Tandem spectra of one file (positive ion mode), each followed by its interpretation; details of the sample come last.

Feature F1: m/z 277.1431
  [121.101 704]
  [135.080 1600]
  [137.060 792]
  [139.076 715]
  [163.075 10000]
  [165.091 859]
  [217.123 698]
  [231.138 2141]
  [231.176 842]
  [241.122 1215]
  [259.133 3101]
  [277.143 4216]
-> Composition C16H21O4+; not identified further. Estimated probability 1.00. RT = 216 s

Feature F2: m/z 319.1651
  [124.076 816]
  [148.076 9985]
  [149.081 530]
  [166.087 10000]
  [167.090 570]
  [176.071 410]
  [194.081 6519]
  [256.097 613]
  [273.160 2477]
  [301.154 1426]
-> Fragment formulas: 194.081 C10H12NO3+, 166.087 C9H12NO2+, 148.076 C9H10NO+. C17H23N2O4+; most likely C17H22N2O4 as [M+H]+. No structure assigned. Estimated probability 0.96. RT = 217 s

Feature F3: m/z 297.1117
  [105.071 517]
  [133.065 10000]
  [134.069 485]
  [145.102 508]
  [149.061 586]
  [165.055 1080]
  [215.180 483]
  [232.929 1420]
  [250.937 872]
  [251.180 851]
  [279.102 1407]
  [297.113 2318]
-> Fragments: 279.102 C18H15O3+, 133.065 C9H9O+. Composition C18H17O4+; not identified further. Estimated probability 1.00. RT = 218 s

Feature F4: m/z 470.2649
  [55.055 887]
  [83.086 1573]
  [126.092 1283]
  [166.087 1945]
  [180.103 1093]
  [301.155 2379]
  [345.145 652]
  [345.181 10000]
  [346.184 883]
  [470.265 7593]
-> Composition C26H36N3O5+; not identified further. Possibly formed in the source. Estimated probability 0.90. RT = 218 s

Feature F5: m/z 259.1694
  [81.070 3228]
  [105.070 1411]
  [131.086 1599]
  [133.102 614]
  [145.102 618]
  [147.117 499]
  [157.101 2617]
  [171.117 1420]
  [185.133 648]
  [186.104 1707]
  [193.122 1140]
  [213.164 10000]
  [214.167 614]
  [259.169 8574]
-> C17H23O2+; most likely C17H22O2 as [M+H]+. No structure assigned. Estimated probability 0.73. RT = 219 s.
Ranked candidates for C17H22O2 [M+H]+: C=C1CCC2C(OC(=O)C23CC3C)C2C(=C)CCC12 (0.13) | C=C1CCC2C(=CCC)C(=O)OC2C2C(=C)CCC12 (0.04) | none of these (0.83)

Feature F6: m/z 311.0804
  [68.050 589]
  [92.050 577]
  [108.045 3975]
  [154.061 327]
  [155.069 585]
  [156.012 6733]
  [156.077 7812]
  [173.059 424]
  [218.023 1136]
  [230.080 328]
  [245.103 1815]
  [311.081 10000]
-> Main product ions: 245.103 C12H13N4O2+, 218.023 C6H8N3O4S+, 156.077 C6H10N3O2+, 156.012 C6H6NO2S+, 108.045 C6H6NO+, 92.050 C6H6N+. [M+H]+, C12H14N4O4S, COc1cc(NS(=O)(=O)c2ccc(N)cc2)nc(OC)n1, Sulfadimethoxine [level 2] Could also be Sulfadoxine (COc1ncnc(NS(=O)(=O)c2ccc(N)cc2)c1OC). RT = 219 s

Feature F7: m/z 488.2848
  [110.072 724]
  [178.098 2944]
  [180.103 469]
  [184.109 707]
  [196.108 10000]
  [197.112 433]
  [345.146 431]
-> Unassigned. RT = 220 s

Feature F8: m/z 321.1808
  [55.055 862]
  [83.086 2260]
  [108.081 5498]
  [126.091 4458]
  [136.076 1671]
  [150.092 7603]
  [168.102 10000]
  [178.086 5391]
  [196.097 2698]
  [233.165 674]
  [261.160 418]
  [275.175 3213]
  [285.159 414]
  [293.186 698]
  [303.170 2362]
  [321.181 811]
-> C17H25N2O4+; most likely C17H24N2O4 as [M+H]+. No structure assigned. Estimated probability 0.92. RT = 220 s

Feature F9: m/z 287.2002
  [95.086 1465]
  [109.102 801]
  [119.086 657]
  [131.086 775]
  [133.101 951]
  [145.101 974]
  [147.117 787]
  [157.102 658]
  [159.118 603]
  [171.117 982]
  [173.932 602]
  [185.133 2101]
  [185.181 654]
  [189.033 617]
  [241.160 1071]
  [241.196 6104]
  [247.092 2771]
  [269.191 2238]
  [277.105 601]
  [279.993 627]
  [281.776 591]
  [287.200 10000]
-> Fragments: 269.191 C19H25O+, 241.196 C18H25+, 185.133 C14H17+. Composition C19H27O2+; not identified further. Estimated probability 0.99. RT = 222 s.
Ranked candidates for C19H26O2 [M+H]+: C=CC1(C)CCC2C(=C3CC4C(C)(C(=O)O)CCCC324)C1 (0.05) | CC(C)C1=CC2=CCC3C(=CCCC3(C)C(=O)O)C2CC1 (0.05) | C=C1CC23CC1CCC2C12CCCC(C)(C(=O)OC1)C2C3 (in silico) (0.05) | C=C=CCCC1C(=O)OCC2C(=C)CCC=C(C)CCC21 (0.03) | none of these (0.82)

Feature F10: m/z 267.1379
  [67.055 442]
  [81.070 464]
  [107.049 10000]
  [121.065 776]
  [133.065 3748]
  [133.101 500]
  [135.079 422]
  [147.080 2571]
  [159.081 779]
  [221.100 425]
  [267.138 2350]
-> Composition C18H19O2+; not identified further. Estimated probability 1.00. RT = 223 s

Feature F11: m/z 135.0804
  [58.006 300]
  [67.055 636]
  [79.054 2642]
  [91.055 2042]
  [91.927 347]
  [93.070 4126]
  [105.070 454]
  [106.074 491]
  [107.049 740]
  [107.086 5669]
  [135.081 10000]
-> Fragment formulas: 107.086 C8H11+, 93.070 C7H9+, 91.055 C7H7+, 79.054 C6H7+. Composition C9H11O+; not identified further. Estimated probability 1.00. RT = 227 s

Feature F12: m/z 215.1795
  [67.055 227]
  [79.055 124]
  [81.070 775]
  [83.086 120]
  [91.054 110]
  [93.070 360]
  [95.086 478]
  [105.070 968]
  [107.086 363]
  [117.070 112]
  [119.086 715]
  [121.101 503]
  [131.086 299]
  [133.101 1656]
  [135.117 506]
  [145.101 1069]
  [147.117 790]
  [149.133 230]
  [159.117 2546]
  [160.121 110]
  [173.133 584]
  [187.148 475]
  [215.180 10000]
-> Composition C16H23+; not identified further. Estimated probability 1.00. RT = 227 s

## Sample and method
Sample origin: Rattus norvegicus
Acquired on: Q Exactive
Preparation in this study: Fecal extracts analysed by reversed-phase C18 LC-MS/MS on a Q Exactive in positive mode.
Setting: chronic disruption of rhythms
Treatment: control diet
Material: feces
Dataset: ONR Primary - Rat - fecal
Keywords: ONR, Stool, metabolomics, sleep, GNPS
Accession: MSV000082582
